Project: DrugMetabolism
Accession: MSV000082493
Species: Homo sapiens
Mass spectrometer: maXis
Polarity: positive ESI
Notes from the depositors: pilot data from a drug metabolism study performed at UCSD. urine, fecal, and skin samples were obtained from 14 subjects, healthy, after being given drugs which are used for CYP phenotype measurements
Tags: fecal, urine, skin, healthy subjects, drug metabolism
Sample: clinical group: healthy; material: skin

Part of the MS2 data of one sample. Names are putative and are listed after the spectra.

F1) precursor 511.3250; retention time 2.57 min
181.0492 = 10 = C9H9O4+
265.1419 = 34
267.1557 = 100
268.1605 = 13
F2) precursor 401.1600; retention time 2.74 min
167.0685 = 55 = C9H11O3+
217.0843 = 100 = C13H13O3+
247.0950 = 35 = C14H15O4+
323.1272 = 25 = C20H19O4+ (loss of C2H6O3)
330.1088 = 19
331.1164 = 22 = C18H19O6+ (loss of C4H6O)
351.1268 = 28
383.1479 = 89 = C22H23O6+ (loss of H2O)
384.1596 = 22
401.1606 = 65
F3) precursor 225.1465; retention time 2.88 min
99.0393 = 4
121.0993 = 4 = C9H13+
137.0904 = 12
149.0952 = 10 = C10H13O+ (loss of C3H8O2)
189.1248 = 5 = C13H17O+ (loss of 2 H2O)
190.1273 = 4
207.1365 = 83 = C13H19O2+ (loss of H2O)
208.1443 = 13
209.1511 = 9
225.1453 = 100 = C13H21O3+ precursor
F4) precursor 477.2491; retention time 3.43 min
105.0290 = 4
117.0874 = 21
163.0733 = 100 = C10H11O2+
164.0768 = 10
239.1273 = 87 = C13H19O4+
240.1308 = 12
F5) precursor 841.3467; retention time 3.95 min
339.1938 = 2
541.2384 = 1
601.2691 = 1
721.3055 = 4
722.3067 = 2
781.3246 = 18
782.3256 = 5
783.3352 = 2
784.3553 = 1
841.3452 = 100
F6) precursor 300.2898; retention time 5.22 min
83.0792 = 5
97.0629 = 3 = C6H9O+
97.0950 = 7
111.1119 = 4
121.0982 = 3
247.2376 = 4
265.2525 = 5 = C18H33O+ (loss of H2O + NH3)
282.2772 = 21 = C18H36NO+ (loss of H2O)
283.2878 = 7
300.2903 = 100 = C18H38NO2+ precursor
F7) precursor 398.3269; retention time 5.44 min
350.3051 = 4 = C22H40NO2+ (loss of CH4O2)
380.3160 = 100 = C23H42NO3+ (loss of H2O)
381.3203 = 18
398.3274 = 39 = C23H44NO4+ precursor
F8) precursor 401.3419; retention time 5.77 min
135.1147 = 3 = C10H15+
159.1136 = 2
175.1105 = 2 = C12H15O+
291.2689 = 28 = C20H35O+
292.2699 = 2
365.3205 = 2 = C27H41+ (loss of 2 H2O)
383.3323 = 11 = C27H43O+ (loss of H2O)
384.3348 = 3
399.3124 = 7
401.3422 = 100 = C27H45O2+ precursor
F9) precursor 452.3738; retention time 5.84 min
155.1047 = 6 = C9H15O2+
196.1328 = 6 = C11H18NO2+
404.3517 = 5 = C26H46NO2+ (loss of CH4O2)
434.3627 = 100 = C27H48NO3+ (loss of H2O)
435.3675 = 24
452.3730 = 39 = C27H50NO4+ precursor
F10) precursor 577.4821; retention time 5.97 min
189.1113 = 18 = C9H17O4+
265.2524 = 42 = C18H33O+
277.2174 = 100 = C18H29O2+
278.2192 = 25
279.2267 = 26
295.2265 = 85 = C18H31O3+
296.2296 = 28
541.4550 = 18 = C36H61O3+ (loss of 2 H2O)
575.4119 = 52
577.4796 = 46 = C36H65O5+ precursor
F11) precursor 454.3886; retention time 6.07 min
155.1036 = 4
196.1321 = 5 = C11H18NO2+
406.3693 = 5 = C26H48NO2+ (loss of CH4O2)
436.3790 = 100 = C27H50NO3+ (loss of H2O)
437.3816 = 23
454.3907 = 47 = C27H52NO4+ precursor
F12) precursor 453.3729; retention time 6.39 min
95.0804 = 9
123.1122 = 10
137.1295 = 18
189.1611 = 22 = C14H21+
191.1753 = 15
203.1776 = 58 = C15H23+
263.1984 = 18 = C17H27O2+
393.3452 = 17
394.3578 = 9
453.3745 = 100 = C31H49O2+ precursor
F13) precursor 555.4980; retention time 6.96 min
125.1284 = 15
155.1016 = 15
227.2010 = 45 = C14H27O2+
245.2258 = 24 = C18H29+
263.2369 = 65 = C18H31O+
281.2474 = 100 = C18H33O2+
299.2587 = 94 = C18H35O3+
300.2634 = 22
537.4873 = 57 = C34H65O4+ (loss of H2O)
553.4805 = 22

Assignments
F1 (511.3250): Composition C26H48NaO8+; not identified further.
F2 (401.1600): Composition C22H25O7+; not identified further.
Chance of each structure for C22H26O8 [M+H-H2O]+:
  syringaresinol, COc1cc(C2OCC3C(c4cc(OC)c(O)c(OC)c4)OCC23)cc(OC)c1O: 0.30
  something else: 0.70
F3 (225.1465): Ion C13H21O3+, likely [M+H]+ of C13H20O3; structure open.
F4 (477.2491): Composition C26H37O8+; not identified further.
F5 (841.3467): Unassigned.
F6 (300.2898): Composition C18H38NO2+; not identified further.
F7 (398.3269): Composition C23H44NO4+; not identified further.
F8 (401.3419): Composition C27H45O2+; not identified further.
Chance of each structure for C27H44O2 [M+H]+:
  alfacalcidol, C=C1C(=CC=C2CCCC3(C)C2CCC3C(C)CCCC(C)C)CC(O)CC1O: 0.25
  20S-hydroxycholecalciferol, C=C1CCC(O)CC1=CC=C1CCCC2(C)C1CCC2C(C)(O)CCCC(C)C: 0.09
  C=C1C(=CC=C2CCCC3(C)C2CCC3C(C)CCCC(C)(C)O)CCCC1O: 0.05
  something else: 0.61
F9 (452.3738): Composition C27H50NO4+; not identified further.
F10 (577.4821): Composition C36H65O5+; not identified further.
F11 (454.3886): Composition C27H52NO4+; not identified further.
F12 (453.3729): Composition C31H49O2+; not identified further.
Chance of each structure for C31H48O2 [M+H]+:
  COC(=O)C12CCC(C)(C)CC1C1=CCC3C4(C)CCC(=C(C)C)C4CCC3(C)C1(C)CC2: 0.09
  COC(=O)C12CCC(C)(C)CC1C1=CCC3C4(C)CC=CC(C)(C)C4CCC3(C)C1(C)CC2: 0.04
  something else: 0.87
F13 (555.4980): Best ion formula, uncertain: C34H67O5+.
